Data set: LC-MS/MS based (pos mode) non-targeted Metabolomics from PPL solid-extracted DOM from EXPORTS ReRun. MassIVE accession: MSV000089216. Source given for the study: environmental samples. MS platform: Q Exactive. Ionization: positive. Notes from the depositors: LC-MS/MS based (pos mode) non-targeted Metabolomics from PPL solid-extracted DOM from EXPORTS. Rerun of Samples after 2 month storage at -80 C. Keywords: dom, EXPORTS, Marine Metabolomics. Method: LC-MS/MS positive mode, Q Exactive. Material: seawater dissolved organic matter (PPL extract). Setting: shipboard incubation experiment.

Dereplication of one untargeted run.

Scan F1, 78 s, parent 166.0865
82.029	7	C4H4NO+ (loss of C5H8O)
120.045	11	C7H6NO+ (loss of C2H6O)
120.081	6	C8H10N+ (loss of CH2O2)
122.061	8	C7H8NO+ (loss of C2H4O)
123.068	11	C7H9NO+•
124.076	4	C7H10NO+ (loss of C2H2O)
134.061	5	C8H8NO+ (loss of CH4O)
138.092	7	C8H12NO+ (loss of CO)
151.063	31	C8H9NO2+•
166.086	100	precursor
Call: Ion formula C9H12NO2+; adduct and structure open.

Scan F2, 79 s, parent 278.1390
72.081	5	C4H10N+
84.045	3	C4H6NO+ (loss of C11H14O3)
116.107	3	C6H14NO+ (loss of C9H6O3)
126.055	7	C6H8NO2+ (loss of C9H12O2)
126.092	9	C7H12NO+ (loss of C8H8O3)
218.118	3	C13H16NO2+ (loss of C2H4O2)
219.766	3
232.134	3	C14H18NO2+ (loss of CH2O2)
260.129	5	C15H18NO3+ (loss of H2O)
278.139	100	precursor
Call: Ion formula C15H20NO4+; adduct and structure open.

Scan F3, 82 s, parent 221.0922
73.048	8
91.058	10
130.065	16	C9H8N+ (loss of C2H5NO3)
132.045	11	C8H6NO+ (loss of C3H7NO2)
157.077	11	C10H9N2+ (loss of CH2O2 + H2O)
158.060	50	C10H8NO+ (loss of CH5NO2)
175.087	100	C10H11N2O+ (loss of CH2O2)
203.084	8
203.118	14
221.092	47	precursor
Call: Likely formula C11H12N2O3 ([M+H]+, ion C11H13N2O3+).
Structure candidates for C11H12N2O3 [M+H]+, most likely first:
Oxindolylalanine, NC(CC1C(=O)Nc2ccccc21)C(=O)O 0.36
O=C(O)C1CC2c3ccccc3NOC2N1 0.04
2-(3-amino-2-oxo-3,4-dihydro-1H-quinolin-4-yl)acetic acid, NC1C(=O)Nc2ccccc2C1CC(=O)O 0.04
O=C(O)C1CC2(O)c3ccccc3NC2N1 0.03
not listed 0.53

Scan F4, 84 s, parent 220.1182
72.045	16	C3H6NO+ (loss of C6H12O4)
85.065	15	C5H9O+ (loss of C4H9NO4)
90.056	100	C3H8NO2+ (loss of C6H10O3)
98.024	13	C4H4NO2+ (loss of C5H14O3)
116.034	14	C4H6NO3+ (loss of C5H12O2)
124.076	15	C7H10NO+ (loss of C2H8O4)
142.086	20	C7H12NO2+ (loss of C2H6O3)
170.081	16
184.098	15	C9H14NO3+ (loss of 2 H2O)
202.107	27	C9H16NO4+ (loss of H2O)
Call: C9H17NO5, [M+H]+: pantothenic acid or an isomer (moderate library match). CC(C)(CO)C(O)C(=O)NCCC(=O)O

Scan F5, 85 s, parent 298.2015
74.097	17	C4H12N+
83.086	14	C6H11+
88.040	12	C3H6NO2+
95.086	11	C7H11+
126.055	48	C6H8NO2+ (loss of C10H20O2)
137.096	12	C9H13O+ (loss of C7H15NO3)
168.102	36	C9H14NO2+ (loss of C7H14O2)
186.113	61	C9H16NO3+ (loss of C7H12O)
280.190	39
298.202	100	precursor
Call: Ion formula C16H28NO4+; adduct and structure open.

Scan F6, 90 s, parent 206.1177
91.055	1	C7H7+ (loss of C5H9NO2)
116.053	3
132.081	2	C9H10N+ (loss of C3H6O2)
145.088	3	C10H11N+•
160.112	8	C11H14N+ (loss of CH2O2)
162.091	2
178.123	2	C11H16NO+ (loss of CO)
188.107	10	C12H14NO+ (loss of H2O)
188.144	2
206.118	100	precursor
Call: Ion formula C12H16NO2+; adduct and structure open.

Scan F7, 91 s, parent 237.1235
121.076	11	C7H9N2+ (loss of C5H8O3)
136.075	8	C8H10NO+ (loss of C4H7NO2)
166.087	8	C9H12NO2+ (loss of C3H5NO)
175.124	8	C11H15N2+ (loss of CH2O3)
191.119	8	C11H15N2O+ (loss of CH2O2)
205.098	18	C11H13N2O2+ (loss of CH4O)
219.079	10
219.113	25	C12H15N2O2+ (loss of H2O)
220.097	12	C12H14NO3+ (loss of NH3)
237.124	100	precursor
Call: Ion formula C12H17N2O3+; adduct and structure open.

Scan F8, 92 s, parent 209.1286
110.060	9	C6H8NO+ (loss of C5H9NO)
121.065	4	C8H9O+ (loss of C3H8N2O)
148.112	7	C10H14N+ (loss of CH3NO2)
162.078	5
163.075	3
165.066	6	C8H9N2O2+ (loss of C3H8)
167.082	6	C8H11N2O2+ (loss of C3H6)
176.094	7
191.118	88	C11H15N2O+ (loss of H2O)
209.128	100	precursor
Call: Ion formula C11H17N2O2+; adduct and structure open.

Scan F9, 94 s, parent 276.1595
85.029	2	C4H5O2+ (loss of C12H17NO)
98.060	2	C5H8NO+ (loss of C11H14O2)
126.055	3	C6H8NO2+ (loss of C10H14O)
142.087	1	C7H12NO2+ (loss of C9H10O)
216.103	1	C13H14NO2+ (loss of C3H8O)
230.082	1
230.118	2	C14H16NO2+ (loss of C2H6O)
230.153	1
258.151	5	C16H20NO2+ (loss of H2O)
276.160	100	precursor
Call: Ion formula C16H22NO3+; adduct and structure open.
Structure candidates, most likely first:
Annotine, CC12CC34C5CCCN3CC=CC4(O)C1CC5OC2=O as [M+H]+ 0.19
Sieboldine A, CC1CC(=O)C23CCCN(O)C4CCC2(O4)C(=O)CC3C1 as [M+H-H2O]+ 0.04
CCCC12C3CCCN1C=CC(=O)C2C1CC3OC1=O as [M+H]+ 0.04
not listed 0.73

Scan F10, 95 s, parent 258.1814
96.081	15	C6H10N+ (loss of C6H14N2O3)
100.076	6	C5H10NO+ (loss of C7H14N2O2)
111.044	6	C6H7O2+ (loss of C6H17N3O)
114.092	100	C6H12NO+ (loss of C6H12N2O2)
128.071	13	C6H10NO2+ (loss of C6H14N2O)
131.118	6	C6H15N2O+ (loss of C6H9NO2)
206.118	6
224.128	11
229.097	3
241.155	14	C12H21N2O3+ (loss of NH3)
Call: Likely formula C12H23N3O3 ([M+H]+, ion C12H24N3O3+).
Structure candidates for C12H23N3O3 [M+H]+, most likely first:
NC(=O)CCCCCNC(=O)CCCCC(N)=O (in silico) 0.18
not listed 0.82

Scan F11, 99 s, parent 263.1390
145.102	3	C11H13+ (loss of C3H6N2O3)
175.076	4	C11H11O2+ (loss of C3H8N2O)
203.118	6	C12H15N2O+ (loss of C2H4O2)
217.099	3
217.134	3	C13H17N2O+ (loss of CH2O2)
231.113	31	C13H15N2O2+ (loss of CH4O)
245.092	5
245.129	13	C14H17N2O2+ (loss of H2O)
246.149	3
263.140	100	precursor
Call: Ion formula C14H19N2O3+; adduct and structure open.

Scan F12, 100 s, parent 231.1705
55.055	8	C4H7+ (loss of C7H16N2O3)
83.050	4
96.081	3
101.060	4	C5H9O2+ (loss of C6H14N2O)
114.092	100	C6H12NO+ (loss of C5H11NO2)
131.118	21	C6H15N2O+ (loss of C5H8O2)
202.123	6
213.160	17	C11H21N2O2+ (loss of H2O)
214.144	9	C11H20NO3+ (loss of NH3)
231.171	3	precursor
Call: Ion formula C11H23N2O3+; adduct and structure open.
Structure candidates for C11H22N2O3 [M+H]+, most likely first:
6-(5-hydroxypentanoylamino)hexanamide, NC(=O)CCCCCNC(=O)CCCCO 0.25
not listed 0.75

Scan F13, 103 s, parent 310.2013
74.097	9	C4H12N+
124.112	43	C8H14N+ (loss of C9H14O4)
184.133	6	C10H18NO2+ (loss of C7H10O2)
218.081	3
264.087	4
264.125	3
266.212	4	C16H28NO2+ (loss of CO2)
292.118	6
293.113	3
310.202	100	precursor
Call: Ion formula C17H28NO4+; adduct and structure open.

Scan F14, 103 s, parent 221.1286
73.047	4
91.057	3
147.080	3	C10H11O+ (loss of C2H6N2O)
163.086	3	C9H11N2O+ (loss of C3H6O)
175.075	4
175.124	5	C11H15N2+ (loss of CH2O2)
189.102	4	C11H13N2O+ (loss of CH4O)
193.134	14	C11H17N2O+ (loss of CO)
203.118	18	C12H15N2O+ (loss of H2O)
221.129	100	precursor
Call: Ion formula C12H17N2O2+; adduct and structure open.

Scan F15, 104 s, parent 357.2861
74.097	15	C4H12N+
96.081	16	C6H10N+
114.092	91	C6H12NO+
131.118	25	C6H15N2O+
209.165	14	C12H21N2O+ (loss of C6H16N2O2)
227.175	57	C12H23N2O2+ (loss of C6H14N2O)
244.202	34
322.247	7
340.259	20
357.286	100	precursor
Call: Likely formula C18H36N4O3 ([M+H]+, ion C18H37N4O3+).
Structure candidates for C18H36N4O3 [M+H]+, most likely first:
NCCCCCC(=O)NCCCCCC(=O)NCCCCCC(N)=O (in silico) 0.21
not listed 0.79

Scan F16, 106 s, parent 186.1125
85.065	18	C5H9O+ (loss of C4H7NO2)
93.070	11	C7H9+ (loss of C2H7NO3)
111.081	84	C7H11O+ (loss of C2H5NO2)
113.060	14	C6H9O2+ (loss of C3H7NO)
126.055	10	C6H8NO2+ (loss of C3H8O)
126.092	14	C7H12NO+ (loss of C2H4O2)
137.060	29	C8H9O2+ (loss of CH7NO)
155.070	17	C8H11O3+ (loss of CH5N)
168.102	100	C9H14NO2+ (loss of H2O)
186.113	80	precursor
Call: Ion formula C9H16NO3+; adduct and structure open.

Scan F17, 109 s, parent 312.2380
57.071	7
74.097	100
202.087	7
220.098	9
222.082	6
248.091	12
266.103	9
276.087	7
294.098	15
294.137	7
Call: No confident match or formula.

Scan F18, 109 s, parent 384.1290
57.071	8	C4H9+
74.097	100	C4H12N+
124.076	6	C7H10NO+
190.086	7	C11H12NO2+ (loss of C6H10O7)
257.080	7
292.119	7	C15H18NO5+ (loss of C2H4O4)
306.098	7	C15H16NO6+ (loss of C2H6O3)
320.114	10	C16H18NO6+ (loss of CH2O2 + H2O)
348.109	8	C17H18NO7+ (loss of 2 H2O)
366.120	21	C17H20NO8+ (loss of H2O)
Call: Ion formula C17H22NO9+; adduct and structure open.

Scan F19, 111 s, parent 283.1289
74.097	28	C4H12N+
147.093	28	C9H11N2+ (loss of C4H8O5)
163.076	27	C10H11O2+ (loss of C3H8N2O3)
220.098	34	C12H14NO3+ (loss of CH5NO2)
237.125	39	C12H17N2O3+ (loss of CH2O2)
265.120	55	C13H17N2O4+ (loss of H2O)
265.155	29
266.104	37	C13H16NO5+ (loss of NH3)
268.980	26
283.131	100	precursor
Call: Ion formula C13H19N2O5+; adduct and structure open.

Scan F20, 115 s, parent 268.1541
74.097	7	C4H12N+ (loss of C10H10O4)
194.081	7	C10H12NO3+ (loss of C4H10O)
204.101	9
208.133	10
222.112	6	C12H16NO3+ (loss of C2H6O)
224.164	19	C13H22NO2+ (loss of CO2)
250.107	15
250.143	7
250.180	7
268.154	100	precursor
Call: Ion formula C14H22NO4+; adduct and structure open.

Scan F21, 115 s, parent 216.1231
59.050	54	C3H7O+ (loss of C7H11NO3)
98.061	44	C5H8NO+ (loss of C5H10O3)
100.076	50	C5H10NO+ (loss of C5H8O3)
110.060	38	C6H8NO+ (loss of C4H10O3)
113.060	100	C6H9O2+ (loss of C4H9NO2)
114.092	39	C6H12NO+ (loss of C4H6O3)
124.076	75	C7H10NO+ (loss of C3H8O3)
125.060	38	C7H9O2+ (loss of C3H9NO2)
139.075	37	C8H11O2+ (loss of C2H7NO2)
142.086	57	C7H12NO2+ (loss of C3H6O2)
Call: Ion formula C10H18NO4+; adduct and structure open.

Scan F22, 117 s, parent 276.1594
98.060	6	C5H8NO+ (loss of C11H14O2)
125.060	2	C7H9O2+ (loss of C9H13NO)
176.143	6	C12H18N+ (loss of C4H4O3)
184.097	5	C9H14NO3+ (loss of C7H8)
230.116	3
230.155	2	C15H20NO+ (loss of CH2O2)
232.134	2	C14H18NO2+ (loss of C2H4O)
258.153	2
259.108	3
276.160	100	precursor
Call: Ion formula C16H22NO3+; adduct and structure open.
Structure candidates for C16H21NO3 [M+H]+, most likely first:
Annotine, CC12CC34C5CCCN3CC=CC4(O)C1CC5OC2=O 0.07
O=C1CC2=C(CCCN3CCC4=CCC(O)CC423)CO1 0.05
not listed 0.88

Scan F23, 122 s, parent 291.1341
199.076	5	C13H11O2+ (loss of C2H8N2O2)
200.107	4	C13H14NO+ (loss of C2H5NO3)
228.102	8	C14H14NO2+ (loss of CH5NO2)
231.114	8	C13H15N2O2+ (loss of C2H4O2)
245.129	11	C14H17N2O2+ (loss of CH2O2)
246.112	9	C14H16NO3+ (loss of CH3NO)
259.108	4	C14H15N2O3+ (loss of CH4O)
273.123	11	C15H17N2O3+ (loss of H2O)
274.107	6
291.134	100	precursor
Call: Ion formula C15H19N2O4+; adduct and structure open.

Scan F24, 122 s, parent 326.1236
74.097	100	C4H12N+
219.943	19
220.097	19	C12H14NO3+ (loss of C3H6O4)
234.111	21
262.108	30	C14H16NO4+ (loss of CH2O2 + H2O)
280.082	19	C13H14NO6+ (loss of C2H6O)
280.120	24	C14H18NO5+ (loss of CH2O2)
308.075	18
308.113	58	C15H18NO6+ (loss of H2O)
326.125	46	precursor
Call: Likely formula C15H19NO7 ([M+H]+, ion C15H20NO7+).

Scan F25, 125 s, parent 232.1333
96.081	2	C6H10N+ (loss of C8H8O2)
111.081	4	C7H11O+ (loss of C7H7NO)
112.076	3	C6H10NO+ (loss of C8H8O)
132.066	2
174.127	2
186.128	16	C13H16N+ (loss of CH2O2)
204.102	2	C12H14NO2+ (loss of C2H4)
214.122	3
221.136	3
232.133	100	precursor
Call: Ion formula C14H18NO2+; adduct and structure open.

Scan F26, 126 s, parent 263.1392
143.086	4	C11H11+ (loss of C3H8N2O3)
145.101	5	C11H13+ (loss of C3H6N2O3)
147.080	5	C10H11O+ (loss of C4H8N2O2)
189.091	6	C12H13O2+ (loss of C2H6N2O)
217.086	6	C13H13O3+ (loss of CH6N2)
217.135	8
231.112	4
245.092	4
245.129	48	C14H17N2O2+ (loss of H2O)
263.139	100	precursor
Call: Ion formula C14H19N2O3+; adduct and structure open. Possibly formed in the source.

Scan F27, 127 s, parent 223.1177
59.050	51	C3H7O+ (loss of C6H12O5)
87.045	11	C4H7O2+ (loss of C5H12O4)
89.060	8	C4H9O2+ (loss of C5H10O4)
107.086	3
117.055	100	C5H9O3+ (loss of C4H10O3)
121.065	3
135.081	4
149.096	3
205.099	3
205.134	4
Call: Likely formula C9H18O6 ([M+H]+, ion C9H19O6+).
Structure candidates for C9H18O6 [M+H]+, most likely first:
methyl 2-[2-[2-(2-hydroxyethoxy)ethoxy]ethoxy]acetate, COC(=O)COCCOCCOCCO 0.22
2-[2-(2-hydroxyethoxy)ethoxy]ethyl 2-methoxyacetate, COCC(=O)OCCOCCOCCO 0.12
not listed 0.66

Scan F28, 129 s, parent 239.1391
89.060	46
119.086	6	C9H11+ (loss of C3H8N2O3)
133.086	13
153.066	19	C7H9N2O2+ (loss of C5H10O)
175.075	6	C11H11O2+ (loss of CH8N2O)
179.082	8	C9H11N2O2+ (loss of C3H8O)
195.113	8	C10H15N2O2+ (loss of C2H4O)
221.093	7
221.129	8	C12H17N2O2+ (loss of H2O)
239.139	100	precursor
Call: Ion formula C12H19N2O3+; adduct and structure open.

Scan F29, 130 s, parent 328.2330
74.097	8
89.060	100	C4H9O2+
107.071	3
133.086	54	C6H13O3+ (loss of C8H21NO4)
177.112	14	C8H17O4+ (loss of C6H17NO3)
195.123	3
229.002	3
239.149	3
283.175	22	C12H27O7+ (loss of C2H7N)
310.094	3
Call: Likely formula C14H30O7 ([M+NH4]+, ion C14H34NO7+). Likely class: Organooxygen compounds.
Structure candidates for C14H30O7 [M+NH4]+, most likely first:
CCOCCOCCOCCOCCOCCOCCO 0.48
CCC(O)COCCOCCOCCOCCOCCO 0.03
not listed 0.49

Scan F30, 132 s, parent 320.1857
74.097	9	C4H12N+
83.086	2	C6H11+
86.061	3	C4H8NO+
176.144	14	C12H18N+ (loss of C6H8O4)
201.113	13	C10H17O4+ (loss of C8H9N)
274.110	2
302.105	3
302.175	3
302.210	2
320.186	100	precursor
Call: Ion formula C18H26NO4+; adduct and structure open.
